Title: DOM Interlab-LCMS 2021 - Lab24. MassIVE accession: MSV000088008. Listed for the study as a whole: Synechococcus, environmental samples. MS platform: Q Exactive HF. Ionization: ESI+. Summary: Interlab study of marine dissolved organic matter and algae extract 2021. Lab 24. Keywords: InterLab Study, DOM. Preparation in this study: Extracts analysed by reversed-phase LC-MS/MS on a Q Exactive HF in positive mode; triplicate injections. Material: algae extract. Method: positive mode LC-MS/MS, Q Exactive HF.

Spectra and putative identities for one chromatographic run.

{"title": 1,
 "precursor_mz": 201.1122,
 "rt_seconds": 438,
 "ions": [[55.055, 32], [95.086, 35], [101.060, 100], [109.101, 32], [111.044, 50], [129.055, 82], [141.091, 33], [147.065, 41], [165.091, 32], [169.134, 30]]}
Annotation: No confident match or formula.

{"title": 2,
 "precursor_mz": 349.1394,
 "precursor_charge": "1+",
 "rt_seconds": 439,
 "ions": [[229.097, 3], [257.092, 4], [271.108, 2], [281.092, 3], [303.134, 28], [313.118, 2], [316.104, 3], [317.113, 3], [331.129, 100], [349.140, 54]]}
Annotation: Ion C17H21N2O6+, likely [M+H]+ of C17H20N2O6; structure open. Estimated probability 0.93.
Annotated peaks: 349.140 = precursor; 331.129 = C17H19N2O5+ (H2O lost); 303.134 = C16H19N2O4+ (CH2O2 lost); 257.092 = C14H13N2O3+ (C3H8O3 lost)

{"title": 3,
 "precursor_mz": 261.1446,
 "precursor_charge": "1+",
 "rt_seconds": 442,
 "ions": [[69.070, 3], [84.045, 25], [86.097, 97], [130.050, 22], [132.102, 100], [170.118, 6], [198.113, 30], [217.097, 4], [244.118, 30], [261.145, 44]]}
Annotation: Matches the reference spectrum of gamma-Glutamylleucine. Formula C11H20N2O5, ion [M+H]+, structure CC(C)CC(N=C(O)CCC(N)C(=O)O)C(=O)O. A positional isomer or stereoisomer could give the same spectrum.
Annotated peaks: 261.145 = precursor; 244.118 = C11H18NO5+ (NH3 lost); 198.113 = C10H16NO3+ (CH5NO2 lost); 170.118 = C9H16NO2+ (C2H5NO3 lost); 132.102 = C6H14NO2+; 130.050 = C5H8NO3+; 86.097 = C5H12N+; 84.045 = C4H6NO+

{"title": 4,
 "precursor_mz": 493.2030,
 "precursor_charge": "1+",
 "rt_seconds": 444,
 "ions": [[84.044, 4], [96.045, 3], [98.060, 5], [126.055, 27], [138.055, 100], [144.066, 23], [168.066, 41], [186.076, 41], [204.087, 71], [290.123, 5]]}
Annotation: Ion C20H33N2O12+, likely [M+H]+ of C20H32N2O12; structure open. Likely class: Organooxygen compounds. Estimated probability 0.93.
Annotated peaks: 290.123 = C12H20NO7+; 204.087 = C8H14NO5+; 186.076 = C8H12NO4+; 168.066 = C8H10NO3+; 144.066 = C6H10NO3+; 138.055 = C7H8NO2+; 126.055 = C6H8NO2+; 98.060 = C5H8NO+

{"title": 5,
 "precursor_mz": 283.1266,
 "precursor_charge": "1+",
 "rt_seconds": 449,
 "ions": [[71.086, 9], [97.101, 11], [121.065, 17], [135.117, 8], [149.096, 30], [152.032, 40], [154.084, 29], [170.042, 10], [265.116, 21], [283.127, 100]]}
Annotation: Ion C11H20N2NaO5+, likely [M+Na]+ of C11H20N2O5; structure open. Likely class: Carboxylic acids and derivatives. Estimated probability 0.96.
Annotated peaks: 283.127 = precursor; 265.116 = C11H18N2NaO4+ (H2O lost); 170.042 = C5H9NNaO4+; 154.084 = C6H13NNaO2+; 152.032 = C5H7NNaO3+; 149.096 = C10H13O+; 135.117 = C10H15+; 121.065 = C8H9O+; 97.101 = C7H13+; 71.086 = C5H11+

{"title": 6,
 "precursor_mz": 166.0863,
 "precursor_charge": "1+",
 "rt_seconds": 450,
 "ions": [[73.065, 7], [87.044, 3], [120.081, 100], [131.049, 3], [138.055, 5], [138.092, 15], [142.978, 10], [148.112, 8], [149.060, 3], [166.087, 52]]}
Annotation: Ion formula C9H12NO2+; adduct and structure open. Likely class: Carboxylic acids and derivatives. Estimated probability 1.00.
Annotated peaks: 166.087 = precursor; 138.092 = C8H12NO+ (CO lost); 138.055 = C7H8NO2+ (C2H4 lost); 120.081 = C8H10N+ (CH2O2 lost); 73.065 = C4H9O+ (C5H3NO lost)
Ranked candidates for C9H11NO2 [M+H]+: Phenylalanine, NC(Cc1ccccc1)C(=O)O: 30%; something else: 70%

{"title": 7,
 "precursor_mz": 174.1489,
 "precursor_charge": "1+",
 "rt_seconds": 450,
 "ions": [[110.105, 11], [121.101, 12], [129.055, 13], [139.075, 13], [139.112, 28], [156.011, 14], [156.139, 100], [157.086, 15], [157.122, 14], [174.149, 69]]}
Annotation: Ion formula C9H20NO2+; adduct and structure open. Estimated probability 1.00.
Annotated peaks: 174.149 = precursor; 157.122 = C9H17O2+ (NH3 lost); 156.139 = C9H18NO+ (H2O lost); 139.112 = C9H15O+ (H2O + NH3 lost)

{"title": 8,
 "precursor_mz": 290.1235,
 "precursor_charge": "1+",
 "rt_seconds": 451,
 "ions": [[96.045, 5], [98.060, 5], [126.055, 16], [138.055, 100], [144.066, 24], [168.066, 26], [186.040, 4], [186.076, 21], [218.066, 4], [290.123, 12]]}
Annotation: Ion formula C12H20NO7+; adduct and structure open. Likely class: Organooxygen compounds. Estimated probability 1.00.
Annotated peaks: 290.123 = precursor; 218.066 = C8H12NO6+ (C4H8O lost); 186.076 = C8H12NO4+; 168.066 = C8H10NO3+; 144.066 = C6H10NO3+; 138.055 = C7H8NO2+; 126.055 = C6H8NO2+; 98.060 = C5H8NO+; 96.045 = C5H6NO+
Ranked candidates for C12H19NO7 [M+H]+: C=C(C)C(=O)OC1OC(CO)C(O)C(O)C1NC(C)=O: 13%; CC(=O)N(C(=O)C1CC1)C1C(O)OC(CO)C(O)C1O (in silico): 4%; C=C(C)C(=O)OCC1OC(O)C(NC(C)=O)C(O)C1O: 3%; something else: 80%

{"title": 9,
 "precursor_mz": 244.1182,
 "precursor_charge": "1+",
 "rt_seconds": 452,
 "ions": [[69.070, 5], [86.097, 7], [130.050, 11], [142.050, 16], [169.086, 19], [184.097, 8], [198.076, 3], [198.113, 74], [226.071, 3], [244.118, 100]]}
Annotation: Ion formula C11H18NO5+; adduct and structure open. Likely class: Carboxylic acids and derivatives. Estimated probability 1.00.
Annotated peaks: 244.118 = precursor; 198.113 = C10H16NO3+ (CH2O2 lost); 198.076 = C9H12NO4+ (C2H6O lost); 184.097 = C9H14NO3+ (C2H4O2 lost); 169.086 = C9H13O3+ (C2H5NO2 lost); 142.050 = C6H8NO3+; 130.050 = C5H8NO3+; 86.097 = C5H12N+; 69.070 = C5H9+

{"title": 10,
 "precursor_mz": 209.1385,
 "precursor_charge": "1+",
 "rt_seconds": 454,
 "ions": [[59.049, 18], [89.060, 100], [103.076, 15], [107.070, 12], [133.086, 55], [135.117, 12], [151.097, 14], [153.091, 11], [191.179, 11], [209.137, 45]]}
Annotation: Ion C9H21O5+, likely [M+H]+ of C9H20O5; structure open. Likely class: Organooxygen compounds. Estimated probability 0.98.
Annotated peaks: 209.137 = precursor; 151.097 = C6H15O4+ (C3H6O lost); 133.086 = C6H13O3+ (C3H8O2 lost); 107.070 = C4H11O3+; 103.076 = C5H11O2+; 89.060 = C4H9O2+; 59.049 = C3H7O+

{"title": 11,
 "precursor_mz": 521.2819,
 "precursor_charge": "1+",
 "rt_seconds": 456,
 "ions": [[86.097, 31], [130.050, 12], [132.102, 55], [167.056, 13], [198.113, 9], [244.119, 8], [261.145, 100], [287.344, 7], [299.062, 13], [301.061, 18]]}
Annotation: Ion formula C22H41N4O10+; adduct and structure open. Likely class: Carboxylic acids and derivatives. Estimated probability 0.99.
Annotated peaks: 261.145 = C11H21N2O5+; 244.119 = C11H18NO5+; 198.113 = C10H16NO3+; 132.102 = C6H14NO2+; 130.050 = C5H8NO3+; 86.097 = C5H12N+

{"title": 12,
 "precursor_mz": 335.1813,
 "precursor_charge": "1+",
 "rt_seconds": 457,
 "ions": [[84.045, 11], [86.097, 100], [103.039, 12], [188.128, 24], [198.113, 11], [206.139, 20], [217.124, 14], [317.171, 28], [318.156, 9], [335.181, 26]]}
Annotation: Ion C14H27N2O7+, likely [M+H]+ of C14H26N2O7; structure open. Likely class: Carboxylic acids and derivatives. Estimated probability 0.98.
Annotated peaks: 335.181 = precursor; 318.156 = C14H24NO7+ (NH3 lost); 317.171 = C14H25N2O6+ (H2O lost); 206.139 = C9H20NO4+; 198.113 = C10H16NO3+; 188.128 = C9H18NO3+; 103.039 = C4H7O3+; 86.097 = C5H12N+; 84.045 = C4H6NO+

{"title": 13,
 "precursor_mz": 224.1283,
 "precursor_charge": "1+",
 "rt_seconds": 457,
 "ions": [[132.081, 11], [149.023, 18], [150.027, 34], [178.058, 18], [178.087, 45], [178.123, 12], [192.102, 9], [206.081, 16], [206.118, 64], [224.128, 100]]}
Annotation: Ion formula C12H18NO3+; adduct and structure open. Estimated probability 1.00.
Annotated peaks: 224.128 = precursor; 206.118 = C12H16NO2+ (H2O lost); 192.102 = C11H14NO2+ (CH4O lost); 178.123 = C11H16NO+ (CH2O2 lost); 178.087 = C10H12NO2+ (C2H6O lost); 132.081 = C9H10N+ (C3H8O3 lost)

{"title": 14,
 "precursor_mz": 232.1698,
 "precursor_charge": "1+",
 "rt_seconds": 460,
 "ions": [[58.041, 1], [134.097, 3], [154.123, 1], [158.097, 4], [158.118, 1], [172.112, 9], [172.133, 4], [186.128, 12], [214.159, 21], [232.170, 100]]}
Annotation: Ion formula C15H22NO+; adduct and structure open. Estimated probability 0.99.
Annotated peaks: 232.170 = precursor; 214.159 = C15H20N+ (H2O lost); 186.128 = C13H16N+ (C2H6O lost); 172.112 = C12H14N+ (C3H8O lost); 158.097 = C11H12N+ (C4H10O lost); 154.123 = C9H16NO+ (C6H6 lost); 134.097 = C9H12N+ (C6H10O lost)

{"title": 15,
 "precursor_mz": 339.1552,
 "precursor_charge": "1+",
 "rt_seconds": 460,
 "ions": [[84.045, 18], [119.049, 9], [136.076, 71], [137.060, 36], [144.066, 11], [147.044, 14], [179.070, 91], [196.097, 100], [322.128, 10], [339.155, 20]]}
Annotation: Ion formula C16H23N2O6+; adduct and structure open. Likely class: Carboxylic acids and derivatives. Estimated probability 1.00.
Annotated peaks: 339.155 = precursor; 322.128 = C16H20NO6+ (NH3 lost); 196.097 = C10H14NO3+; 179.070 = C10H11O3+; 147.044 = C9H7O2+; 144.066 = C6H10NO3+; 137.060 = C8H9O2+; 136.076 = C8H10NO+; 119.049 = C8H7O+; 84.045 = C4H6NO+

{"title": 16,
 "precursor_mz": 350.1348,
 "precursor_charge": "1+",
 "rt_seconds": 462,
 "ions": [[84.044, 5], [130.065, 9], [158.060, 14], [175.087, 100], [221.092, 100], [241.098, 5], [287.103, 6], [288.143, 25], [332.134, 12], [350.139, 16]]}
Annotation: Ion C16H20N3O6+, likely [M+H]+ of C16H19N3O6; structure open. Estimated probability 0.97.
Annotated peaks: 350.139 = precursor; 287.103 = C15H15N2O4+ (CH5NO2 lost); 241.098 = C14H13N2O2+; 221.092 = C11H13N2O3+; 175.087 = C10H11N2O+; 158.060 = C10H8NO+; 130.065 = C9H8N+; 84.044 = C4H6NO+
Ranked candidates for C16H19N3O6 [M+H]+: NC(CCC(=O)NC(CC1C(O)=Nc2ccccc21)C(=O)O)C(=O)O (in silico): 12%; NC(CCC(=O)NC(Cc1c[nH]c2ccc(O)cc12)C(=O)O)C(=O)O: 4%; something else: 84%

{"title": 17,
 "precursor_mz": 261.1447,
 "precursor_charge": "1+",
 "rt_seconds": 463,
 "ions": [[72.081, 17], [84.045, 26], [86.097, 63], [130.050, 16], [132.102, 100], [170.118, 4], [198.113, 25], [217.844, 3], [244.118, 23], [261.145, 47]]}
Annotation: Level 2: gamma-Glutamylleucine | C11H20N2O5 | [M+H]+ | O=C(O)C(N)CCC(O)=NC(CC(C)C)C(=O)O Regioisomers cannot be ruled out by MS2.
Annotated peaks: 261.145 = precursor; 244.118 = C11H18NO5+ (NH3 lost); 198.113 = C10H16NO3+ (CH5NO2 lost); 170.118 = C9H16NO2+ (C2H5NO3 lost); 132.102 = C6H14NO2+; 130.050 = C5H8NO3+; 86.097 = C5H12N+; 84.045 = C4H6NO+

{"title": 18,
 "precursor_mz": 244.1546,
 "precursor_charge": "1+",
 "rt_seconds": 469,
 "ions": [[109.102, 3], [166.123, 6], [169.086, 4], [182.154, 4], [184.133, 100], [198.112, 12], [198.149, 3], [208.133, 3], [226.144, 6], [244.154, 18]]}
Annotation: Ion formula C12H22NO4+; adduct and structure open. Estimated probability 1.00.
Annotated peaks: 244.154 = precursor; 226.144 = C12H20NO3+ (H2O lost); 198.112 = C10H16NO3+ (C2H6O lost); 184.133 = C10H18NO2+ (C2H4O2 lost); 166.123 = C10H16NO+ (C2H6O3 lost)

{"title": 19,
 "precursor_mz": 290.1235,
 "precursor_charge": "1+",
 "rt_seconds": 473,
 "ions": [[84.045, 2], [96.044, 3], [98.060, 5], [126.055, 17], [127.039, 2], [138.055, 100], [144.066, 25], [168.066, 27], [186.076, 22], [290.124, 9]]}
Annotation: Ion formula C12H20NO7+; adduct and structure open. Likely class: Organooxygen compounds. Estimated probability 1.00.
Annotated peaks: 290.124 = precursor; 186.076 = C8H12NO4+; 168.066 = C8H10NO3+; 144.066 = C6H10NO3+; 138.055 = C7H8NO2+; 126.055 = C6H8NO2+; 98.060 = C5H8NO+

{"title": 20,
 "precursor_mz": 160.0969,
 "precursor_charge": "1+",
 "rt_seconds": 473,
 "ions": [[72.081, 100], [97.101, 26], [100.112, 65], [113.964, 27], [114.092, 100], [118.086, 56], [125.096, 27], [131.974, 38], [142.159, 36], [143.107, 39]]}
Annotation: Ion C7H14NO3+, likely [M+H]+ of C7H13NO3; structure open. Estimated probability 0.99.
Annotated peaks: 118.086 = C5H12NO2+ (C2H2O lost); 114.092 = C6H12NO+ (CH2O2 lost); 72.081 = C4H10N+ (C3H4O3 lost)

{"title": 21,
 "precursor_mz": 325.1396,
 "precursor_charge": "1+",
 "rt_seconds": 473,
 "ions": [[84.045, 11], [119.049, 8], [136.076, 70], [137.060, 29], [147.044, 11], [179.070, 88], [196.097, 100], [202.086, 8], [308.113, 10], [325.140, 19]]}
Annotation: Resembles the [M+H]+ spectrum of Glutamyltyrosine (NC(CCC(O)=NC(Cc1ccc(O)cc1)C(=O)O)C(=O)O, m/z 311.1238); the precursor differs by +CH2. That gives C15H20N2O6 ([M+H]+). Likely change: one more CH2 (methylated form or homolog).
Annotated peaks: 325.140 = precursor; 308.113 = C15H18NO6+ (NH3 lost); 202.086 = C12H12NO2+; 196.097 = C10H14NO3+; 179.070 = C10H11O3+; 147.044 = C9H7O2+; 137.060 = C8H9O2+; 136.076 = C8H10NO+; 119.049 = C8H7O+; 84.045 = C4H6NO+

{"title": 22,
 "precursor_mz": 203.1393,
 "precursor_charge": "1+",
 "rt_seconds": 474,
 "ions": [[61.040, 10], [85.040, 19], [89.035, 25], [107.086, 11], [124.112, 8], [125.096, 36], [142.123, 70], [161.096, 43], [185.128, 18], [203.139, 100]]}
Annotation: Ion formula C9H19N2O3+; adduct and structure open. Estimated probability 1.00.
Annotated peaks: 203.139 = precursor; 185.128 = C9H17N2O2+ (H2O lost); 142.123 = C8H16NO+ (CH3NO2 lost); 125.096 = C8H13O+ (CH6N2O2 lost); 124.112 = C8H14N+ (CH5NO3 lost); 107.086 = C8H11+ (CH8N2O3 lost); 89.035 = C2H5N2O2+; 85.040 = C3H5N2O+

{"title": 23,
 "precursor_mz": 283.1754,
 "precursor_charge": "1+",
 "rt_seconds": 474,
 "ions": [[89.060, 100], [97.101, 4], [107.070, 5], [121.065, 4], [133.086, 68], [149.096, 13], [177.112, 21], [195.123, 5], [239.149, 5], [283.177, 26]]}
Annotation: Neutral formula C12H26O7 ([M+H]+); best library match Hexaethylene glycol, SMILES OCCOCCOCCOCCOCCOCCO. Belongs to Organic oxygen compounds / Organooxygen compounds.
Annotated peaks: 283.177 = precursor; 239.149 = C10H23O6+ (C2H4O lost); 195.123 = C8H19O5+ (piece *OCCOCCOCCOCCO); 177.112 = C8H17O4+ (piece *CCOCCOCCOCCO); 133.086 = C6H13O3+ (piece *CCOCCOCCO); 89.060 = C4H9O2+ (piece *CCOCCO)

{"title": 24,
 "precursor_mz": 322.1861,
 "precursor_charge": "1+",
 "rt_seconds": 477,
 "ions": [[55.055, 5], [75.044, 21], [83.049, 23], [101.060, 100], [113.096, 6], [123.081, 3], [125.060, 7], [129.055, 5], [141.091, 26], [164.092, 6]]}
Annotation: Ion C14H28NO7+, likely [M+NH4]+ of C14H24O7; structure open. Estimated probability 0.97.
Annotated peaks: 164.092 = C6H14NO4+; 141.091 = C8H13O2+; 129.055 = C6H9O3+; 125.060 = C7H9O2+; 113.096 = C7H13O+; 101.060 = C5H9O2+; 83.049 = C5H7O+; 75.044 = C3H7O2+; 55.055 = C4H7+

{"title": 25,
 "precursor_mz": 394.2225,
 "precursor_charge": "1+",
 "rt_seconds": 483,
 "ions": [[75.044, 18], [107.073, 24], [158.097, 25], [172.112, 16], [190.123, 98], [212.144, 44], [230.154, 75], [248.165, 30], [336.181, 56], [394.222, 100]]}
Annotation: Ion formula C21H32NO6+; adduct and structure open. Estimated probability 0.96.
Annotated peaks: 394.222 = precursor; 336.181 = C18H26NO5+ (C3H6O lost); 248.165 = C15H22NO2+; 230.154 = C15H20NO+; 212.144 = C15H18N+; 190.123 = C12H16NO+; 172.112 = C12H14N+; 158.097 = C11H12N+; 107.073 = C7H9N+•; 75.044 = C3H7O2+

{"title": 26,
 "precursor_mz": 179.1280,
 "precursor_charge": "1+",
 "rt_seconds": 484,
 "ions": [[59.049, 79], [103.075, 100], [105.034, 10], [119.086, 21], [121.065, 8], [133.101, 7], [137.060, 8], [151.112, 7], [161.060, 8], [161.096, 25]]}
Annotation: Ion C8H19O4+, likely [M+H]+ of C8H18O4; structure open. Estimated probability 0.98.
Annotated peaks: 103.075 = C5H11O2+ (C3H8O2 lost); 59.049 = C3H7O+
Ranked candidates for C8H18O4 [M+H]+: 2-(2-(2-ethoxyethoxy)ethoxy)ethanol, COCCOCCOCCOC: 14%; something else: 86%

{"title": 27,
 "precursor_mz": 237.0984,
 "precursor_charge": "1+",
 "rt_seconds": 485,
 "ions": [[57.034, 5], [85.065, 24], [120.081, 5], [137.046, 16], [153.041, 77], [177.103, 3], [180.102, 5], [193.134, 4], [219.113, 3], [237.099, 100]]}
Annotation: Ion C10H13N4O3+, likely [M+H]+ of C10H12N4O3; structure open. Likely class: Imidazopyrimidines. Estimated probability 0.71.
Annotated peaks: 237.099 = precursor; 153.041 = C5H5N4O2+ (C5H8O lost); 137.046 = C5H5N4O+; 120.081 = C8H10N+; 85.065 = C5H9O+; 57.034 = C3H5O+

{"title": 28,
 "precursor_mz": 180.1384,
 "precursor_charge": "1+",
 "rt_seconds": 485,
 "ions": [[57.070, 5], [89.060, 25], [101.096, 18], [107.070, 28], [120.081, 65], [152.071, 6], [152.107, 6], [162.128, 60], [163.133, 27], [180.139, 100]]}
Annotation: Ion formula C11H18NO+; adduct and structure open. Estimated probability 0.97.
Annotated peaks: 180.139 = precursor; 162.128 = C11H16N+ (H2O lost); 152.107 = C9H14NO+ (C2H4 lost); 120.081 = C8H10N+ (C3H8O lost); 101.096 = C6H13O+ (C5H5N lost); 57.070 = C4H9+

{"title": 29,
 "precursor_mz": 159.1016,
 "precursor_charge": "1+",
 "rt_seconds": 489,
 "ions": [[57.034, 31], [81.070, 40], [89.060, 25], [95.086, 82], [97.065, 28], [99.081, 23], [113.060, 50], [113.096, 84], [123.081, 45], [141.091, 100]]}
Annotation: Level 3: related to the [M+H]+ ion of Allyl hexanoate, C=CCOC(=O)CCCCC, with +O -CH2 (+1.9793 Da). So [M+H]+ of C8H14O3. The scaffold is a hypothesis.
Annotated peaks: 141.091 = C8H13O2+ (H2O lost); 123.081 = C8H11O+ (2 H2O lost); 113.096 = C7H13O+ (CH2O2 lost); 113.060 = C6H9O2+ (C2H6O lost); 99.081 = C6H11O+ (C2H4O2 lost); 97.065 = C6H9O+ (C2H6O2 lost); 95.086 = C7H11+ (CH2O2 + H2O lost); 81.070 = C6H9+ (C2H6O3 lost); 57.034 = C3H5O+

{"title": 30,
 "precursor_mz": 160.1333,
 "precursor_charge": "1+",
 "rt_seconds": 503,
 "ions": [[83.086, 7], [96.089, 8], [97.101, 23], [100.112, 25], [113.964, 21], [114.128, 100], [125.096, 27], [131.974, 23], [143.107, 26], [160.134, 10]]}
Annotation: Ion formula C8H18NO2+; adduct and structure open. Estimated probability 1.00.
Annotated peaks: 160.134 = precursor; 143.107 = C8H15O2+ (NH3 lost); 125.096 = C8H13O+ (H2O + NH3 lost); 114.128 = C7H16N+ (CH2O2 lost); 100.112 = C6H14N+ (C2H4O2 lost); 97.101 = C7H13+ (CH5NO2 lost); 83.086 = C6H11+ (C2H7NO2 lost)

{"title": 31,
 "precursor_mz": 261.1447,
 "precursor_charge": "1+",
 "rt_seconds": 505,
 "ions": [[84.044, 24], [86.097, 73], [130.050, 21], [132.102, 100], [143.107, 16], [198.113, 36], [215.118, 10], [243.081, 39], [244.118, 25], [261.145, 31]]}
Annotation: Ion C11H21N2O5+, likely [M+H]+ of C11H20N2O5; structure open. Likely class: Carboxylic acids and derivatives. Estimated probability 0.96.
Annotated peaks: 261.145 = precursor; 244.118 = C11H18NO5+ (NH3 lost); 198.113 = C10H16NO3+ (CH5NO2 lost); 143.107 = C8H15O2+; 132.102 = C6H14NO2+; 130.050 = C5H8NO3+; 86.097 = C5H12N+; 84.044 = C4H6NO+
Ranked candidates for C11H20N2O5 [M+H]+: gamma-Glutamylleucine, CC(C)CC(NC(=O)CCC(N)C(=O)O)C(=O)O: 30%; gamma-Glu-Ile, CCC(C)C(NC(=O)CCC(N)C(=O)O)C(=O)O: 11%; something else: 59%

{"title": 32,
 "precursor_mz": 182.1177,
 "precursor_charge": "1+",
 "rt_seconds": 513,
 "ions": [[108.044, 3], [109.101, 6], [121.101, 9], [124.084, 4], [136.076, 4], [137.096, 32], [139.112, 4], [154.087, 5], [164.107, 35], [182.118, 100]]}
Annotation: Ion formula C10H16NO2+; adduct and structure open. Estimated probability 1.00.
Annotated peaks: 182.118 = precursor; 164.107 = C10H14NO+ (H2O lost); 154.087 = C8H12NO2+ (C2H4 lost); 139.112 = C9H15O+ (HNCO lost); 137.096 = C9H13O+ (CH3NO lost); 136.076 = C8H10NO+ (C2H6O lost); 109.101 = C8H13+ (C2H3NO2 lost); 108.044 = C6H6NO+ (C4H10O lost)
Ranked candidates for C10H15NO2 [M+H]+: 1,8,8-trimethyl-3-azabicyclo[3.2.1]octane-2,4-dione, CC12CCC(C(=O)NC1=O)C2(C)C: 10%; something else: 90%

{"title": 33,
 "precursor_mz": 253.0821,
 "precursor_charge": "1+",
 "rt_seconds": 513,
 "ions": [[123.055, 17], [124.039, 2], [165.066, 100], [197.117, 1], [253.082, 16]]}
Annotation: Ion formula C11H13N2O5+; adduct and structure open. Estimated probability 0.94.
Annotated peaks: 253.082 = precursor; 165.066 = C8H9N2O2+ (C3H4O3 lost); 123.055 = C6H7N2O+

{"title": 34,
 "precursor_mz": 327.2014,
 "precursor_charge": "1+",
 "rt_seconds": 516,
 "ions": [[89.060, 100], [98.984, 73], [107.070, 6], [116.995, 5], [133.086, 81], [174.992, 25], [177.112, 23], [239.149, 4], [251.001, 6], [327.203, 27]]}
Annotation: Best structure, with high confidence: heptaethylene glycol, OCCOCCOCCOCCOCCOCCOCCO (C14H30O8, [M+H]+). Likely class: Organooxygen compounds. Estimated probability 0.94.
Annotated peaks: 327.203 = precursor; 177.112 = C8H17O4+ (piece *CCOCCOCCOCCO); 133.086 = C6H13O3+ (piece *CCOCCOCCO); 107.070 = C4H11O3+ (piece *OCCOCCO); 89.060 = C4H9O2+ (piece *CCOCCO)
Ranked candidates for C14H30O8 [M+H]+: heptaethylene glycol, OCCOCCOCCOCCOCCOCCOCCO: 94%; something else: 6%

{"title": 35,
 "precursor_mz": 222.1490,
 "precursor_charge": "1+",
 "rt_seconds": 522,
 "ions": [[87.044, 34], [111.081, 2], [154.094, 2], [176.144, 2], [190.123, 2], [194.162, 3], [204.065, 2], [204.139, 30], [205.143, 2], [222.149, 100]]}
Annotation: Ion formula C13H20NO2+; adduct and structure open. Estimated probability 0.95.
Annotated peaks: 222.149 = precursor; 204.139 = C13H18NO+ (H2O lost); 190.123 = C12H16NO+ (CH4O lost); 176.144 = C12H18N+ (CH2O2 lost); 111.081 = C7H11O+; 87.044 = C4H7O2+

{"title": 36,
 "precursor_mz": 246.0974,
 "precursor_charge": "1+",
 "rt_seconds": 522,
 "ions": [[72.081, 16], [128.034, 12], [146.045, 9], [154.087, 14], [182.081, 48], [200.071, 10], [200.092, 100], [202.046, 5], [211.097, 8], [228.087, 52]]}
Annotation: Ion C10H16NO6+, likely [M+H]+ of C10H15NO6; structure open. Likely class: Carboxylic acids and derivatives. Estimated probability 0.90.
Annotated peaks: 228.087 = C10H14NO5+ (H2O lost); 200.092 = C9H14NO4+ (CH2O2 lost); 182.081 = C9H12NO3+ (CH2O2 + H2O lost); 154.087 = C8H12NO2+ (C2H4O4 lost); 146.045 = C5H8NO4+; 128.034 = C5H6NO3+; 72.081 = C4H10N+

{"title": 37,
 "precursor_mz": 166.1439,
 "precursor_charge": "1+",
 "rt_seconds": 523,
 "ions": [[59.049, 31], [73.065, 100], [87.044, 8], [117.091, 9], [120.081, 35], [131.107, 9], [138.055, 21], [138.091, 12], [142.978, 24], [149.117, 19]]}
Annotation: Ion C7H20NO3+, likely [M+NH4]+ of C7H16O3; structure open. Likely class: Organooxygen compounds. Estimated probability 0.99.
Annotated peaks: 149.117 = C7H17O3+ (NH3 lost); 131.107 = C7H15O2+ (H2O + NH3 lost); 117.091 = C6H13O2+ (CH7NO lost); 87.044 = C4H7O2+ (C3H13NO lost); 73.065 = C4H9O+ (C3H11NO2 lost); 59.049 = C3H7O+

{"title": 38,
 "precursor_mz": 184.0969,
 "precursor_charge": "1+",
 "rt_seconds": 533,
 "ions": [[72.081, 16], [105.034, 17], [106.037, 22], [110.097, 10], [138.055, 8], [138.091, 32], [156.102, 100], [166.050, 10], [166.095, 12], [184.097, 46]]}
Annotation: Ion formula C9H14NO3+; adduct and structure open. Estimated probability 1.00.
Annotated peaks: 184.097 = precursor; 156.102 = C8H14NO2+ (CO lost); 138.091 = C8H12NO+ (CH2O2 lost); 138.055 = C7H8NO2+ (C2H6O lost); 110.097 = C7H12N+ (C2H2O3 lost); 105.034 = C7H5O+ (C2H9NO2 lost); 72.081 = C4H10N+
